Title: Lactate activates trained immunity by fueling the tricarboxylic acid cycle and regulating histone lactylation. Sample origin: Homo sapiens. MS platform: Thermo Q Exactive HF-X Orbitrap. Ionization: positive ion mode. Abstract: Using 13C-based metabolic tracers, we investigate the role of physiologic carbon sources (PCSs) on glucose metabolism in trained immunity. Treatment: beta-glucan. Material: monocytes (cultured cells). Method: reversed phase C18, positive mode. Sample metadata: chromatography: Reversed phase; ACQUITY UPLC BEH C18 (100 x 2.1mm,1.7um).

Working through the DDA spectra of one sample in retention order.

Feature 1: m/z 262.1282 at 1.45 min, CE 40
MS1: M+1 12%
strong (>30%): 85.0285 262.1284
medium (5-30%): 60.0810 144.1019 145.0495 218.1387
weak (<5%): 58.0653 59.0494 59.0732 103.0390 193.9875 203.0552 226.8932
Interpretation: Lipid: CAR 4:1;O2 (C11H19NO6, [M+H]+). Only the carbons, unsaturation and extra oxygens of the chain are known.
Fragment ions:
  58.0653 = C3H8N+
  60.0810 = C3H10N+
  85.0285 = C4H5O2+
  144.1019 = C7H14NO2+
  145.0495 = C6H9O4+
  203.0552 = C8H11O6+
  218.1387 = C10H20NO4+
  262.1284 = C11H20NO6+ precursor

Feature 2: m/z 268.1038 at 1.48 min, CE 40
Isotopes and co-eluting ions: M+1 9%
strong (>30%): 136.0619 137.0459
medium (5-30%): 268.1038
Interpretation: C10H13N5O4, seen as [M+H]+; assigned to Adenosine, Nc1ncnc2c1ncn2C1OC(CO)C(O)C1O. (p = 0.92).
Fragment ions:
  136.0619 = C5H6N5+ protonated adenine
  137.0459 = C5H5N4O+
  268.1038 = C10H14N5O4+ precursor
Chance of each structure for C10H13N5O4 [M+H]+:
  0.92 Adenosine, Nc1ncnc2c1ncn2C1OC(CO)C(O)C1O
  0.08 something else

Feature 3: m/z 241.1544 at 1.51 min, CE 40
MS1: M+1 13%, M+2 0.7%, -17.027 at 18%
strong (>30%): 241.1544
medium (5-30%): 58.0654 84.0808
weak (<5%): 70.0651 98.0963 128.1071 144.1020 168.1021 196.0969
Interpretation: The ion is C12H21N2O3+. (p = 1.00).
Fragment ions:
  58.0654 = C3H8N+
  70.0651 = C4H8N+
  84.0808 = C5H10N+
  98.0963 = C6H12N+
  128.1071 = C7H14NO+
  144.1020 = C7H14NO2+
  168.1021 = C9H14NO2+
  196.0969 = C10H14NO3+
  241.1544 = C12H21N2O3+ precursor
Chance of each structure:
  0.30 N,N-dimethyl-prolyl-proline, C[N+]1(C)CCCC1C(=O)N1CCCC1C(=O)O as [M]+
  0.03 CN(C)CCC=CC(=O)N1CCCC1C(=O)O as [M+H]+ (in silico)
  0.67 something else

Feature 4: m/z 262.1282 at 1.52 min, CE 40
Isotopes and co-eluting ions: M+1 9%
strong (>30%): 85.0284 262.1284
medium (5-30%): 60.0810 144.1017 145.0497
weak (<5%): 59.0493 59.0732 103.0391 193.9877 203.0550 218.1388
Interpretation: Level 3: CAR 4:1;O2 | C11H19NO6 | [M+H]+.
Fragment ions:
  60.0810 = C3H10N+
  85.0284 = C4H5O2+
  144.1017 = C7H14NO2+
  145.0497 = C6H9O4+
  262.1284 = C11H20NO6+ precursor

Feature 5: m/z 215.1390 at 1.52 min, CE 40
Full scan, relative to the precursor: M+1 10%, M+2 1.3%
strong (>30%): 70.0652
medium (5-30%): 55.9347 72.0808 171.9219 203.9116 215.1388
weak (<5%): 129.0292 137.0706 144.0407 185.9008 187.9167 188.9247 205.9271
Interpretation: C10H19N2O3+; most likely C10H18N2O3 as [M+H]+. No structure assigned. Class: Carboxylic acids and derivatives. (p = 0.97).
Fragment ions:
  70.0652 = C4H8N+
  72.0808 = C4H10N+
  215.1388 = C10H19N2O3+ precursor
Chance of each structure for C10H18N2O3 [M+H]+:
  0.22 H-Pro-Val-OH, CC(C)C(NC(=O)C1CCCN1)C(=O)O
  0.78 something else

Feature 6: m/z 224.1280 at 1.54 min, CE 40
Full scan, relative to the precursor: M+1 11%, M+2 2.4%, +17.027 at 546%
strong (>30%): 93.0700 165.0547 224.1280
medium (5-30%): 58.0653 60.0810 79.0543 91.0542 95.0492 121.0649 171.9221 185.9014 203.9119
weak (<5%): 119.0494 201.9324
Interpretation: The ion is C12H18NO3+. (p = 1.00).
Fragment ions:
  58.0653 = C3H8N+
  60.0810 = C3H10N+
  79.0543 = C6H7+
  91.0542 = C7H7+
  93.0700 = C7H9+
  95.0492 = C6H7O+
  119.0494 = C8H7O+
  121.0649 = C8H9O+
  165.0547 = C9H9O3+
  224.1280 = C12H18NO3+ precursor
Chance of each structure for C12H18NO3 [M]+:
  0.10 tyrosine betaine, C[N+](C)(C)C(Cc1ccc(O)cc1)C(=O)O
  0.05 C[N+](C)(C)CC(OC(=O)O)c1ccccc1 (in silico)
  0.85 something else

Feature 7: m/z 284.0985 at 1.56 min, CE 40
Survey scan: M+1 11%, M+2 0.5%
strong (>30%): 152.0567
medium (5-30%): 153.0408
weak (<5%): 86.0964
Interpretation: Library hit: Guanosine; C10H13N5O5; [M+H]+; Nc1nc2c(ncn2C2OC(CO)C(O)C2O)c(=O)[nH]1. Alternative with the same formula: 9-pentofuranosyl-9H-purin-6-amine 1-oxide (N=c1c2ncn(C3OC(CO)C(O)C3O)c2ncn1O).
Fragment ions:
  152.0567 = C5H6N5O+
  153.0408 = C5H5N4O2+

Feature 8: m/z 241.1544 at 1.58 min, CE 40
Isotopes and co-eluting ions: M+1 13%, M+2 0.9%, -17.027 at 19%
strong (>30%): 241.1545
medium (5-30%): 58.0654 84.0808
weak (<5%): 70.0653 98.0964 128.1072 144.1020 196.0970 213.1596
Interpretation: The ion is C12H21N2O3+. Class: Carboxylic acids and derivatives. (p = 1.00).
Fragment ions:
  58.0654 = C3H8N+
  70.0653 = C4H8N+
  84.0808 = C5H10N+
  98.0964 = C6H12N+
  128.1072 = C7H14NO+
  144.1020 = C7H14NO2+
  196.0970 = C10H14NO3+
  213.1596 = C11H21N2O2+
  241.1545 = C12H21N2O3+ precursor
Chance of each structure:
  0.30 N,N-dimethyl-prolyl-proline, C[N+]1(C)CCCC1C(=O)N1CCCC1C(=O)O as [M]+
  0.03 CN(C)CCC=CC(=O)N1CCCC1C(=O)O as [M+H]+ (in silico)
  0.67 something else
